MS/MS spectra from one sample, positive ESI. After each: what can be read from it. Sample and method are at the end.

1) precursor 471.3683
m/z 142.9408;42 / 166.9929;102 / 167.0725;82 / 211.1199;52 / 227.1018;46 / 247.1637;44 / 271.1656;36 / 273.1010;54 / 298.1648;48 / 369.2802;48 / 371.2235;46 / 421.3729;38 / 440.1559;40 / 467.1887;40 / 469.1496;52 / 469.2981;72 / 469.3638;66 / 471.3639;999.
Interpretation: Unknown. tR 312 s.

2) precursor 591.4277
m/z 127.0277;26 / 209.0791;28 / 337.1204;21 / 393.3522;44 (C29H45+) / 394.3658;32 / 400.6572;20 / 411.3610;999 (C29H47O+) / 412.3687;310 / 413.3644;48 / 429.3700;101 (C29H49O2+) / 430.3733;35 / 496.7778;26 / 547.3061;22 / 573.2928;24 / 575.5171;64 / 588.4017;25 / 589.4304;750 / 591.4304;121.
Interpretation: C35H59O7+; most likely C35H58O7 as [M+H]+. No structure assigned. Estimated probability 0.91. tR 315 s.
Possible structures for C35H58O7 [M+H]+ (probability): 0.47 CCC(CCC(C)C1CCC2C3C(=O)C=C4CC(OC5OC(CO)C(O)C(O)C5O)CCC4(C)C3CCC12C)C(C)C | 0.53 not listed

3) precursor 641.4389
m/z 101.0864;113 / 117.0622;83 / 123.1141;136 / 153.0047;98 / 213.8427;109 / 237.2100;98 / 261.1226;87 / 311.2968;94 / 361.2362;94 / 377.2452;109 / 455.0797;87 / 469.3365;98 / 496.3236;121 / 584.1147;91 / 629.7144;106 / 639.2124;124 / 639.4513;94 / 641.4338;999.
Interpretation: No annotation. tR 332 s.

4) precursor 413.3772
m/z 95.0821;61 / 145.0990;45 (C11H13+) / 161.1312;63 (C12H17+) / 173.1338;83 / 175.1456;49 (C13H19+) / 177.1257;54 (C12H17O+) / 178.1320;49 / 181.1258;39 / 184.0763;41 / 199.1462;63 (C15H19+) / 233.2259;41 (C17H29+) / 247.2381;53 / 259.2063;41 (C18H27O+) / 285.2644;47 / 395.3679;504 (C29H47+ (H2O lost)) / 396.3685;67 / 411.3639;165 / 413.3791;999 (precursor).
Interpretation: The ion is C29H49O+. Estimated probability 0.95. tR 359 s.
Possible structures for C29H48O [M+H]+ (probability): 0.27 24-Methylenelophenol, C=C(CCC(C)C1CCC2C3=CCC4C(C)C(O)CCC4(C)C3CCC21C)C(C)C | 0.07 CC(C)CCCC(C)C1CC=C2C3=CCC4C(C)(C)C(O)CCC4(C)C3CCC21C | 0.66 not listed

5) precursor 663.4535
m/z 99.0769;70 / 108.0811;130 / 117.0888;118 / 137.1053;79 / 166.1245;61 / 175.1302;129 / 233.1745;89 / 327.0734;67 (C18H16O4P+) / 383.1385;106 (C22H24O4P+) / 439.2020;156 (C26H32O4P+) / 495.2679;439 (C30H40O4P+) / 496.2674;175 / 551.3284;400 (C34H48O4P+) / 552.3289;145 / 607.3917;388 (C38H56O4P+ (C4H8 lost)) / 608.3970;286 / 609.3917;70 / 663.4522;999.
Interpretation: Formula C42H63O4P, ion [M+H]+. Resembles Tris(2,4-di-tert-butylphenyl)phosphate (CC(C)(C)c1ccc(OP(=O)(Oc2ccc(C(C)(C)C)cc2C(C)(C)C)Oc2ccc(C(C)(C)C)cc2C(C)(C)C)c(C(C)(C)C)c1) but not peak for peak; possibly an isomer. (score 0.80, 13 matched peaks). tR 377 s.

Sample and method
Sample origin: Homo sapiens
Acquired on: maXis
Clinical group: healthy
Material: feces
Study: DrugMetabolism
Tags: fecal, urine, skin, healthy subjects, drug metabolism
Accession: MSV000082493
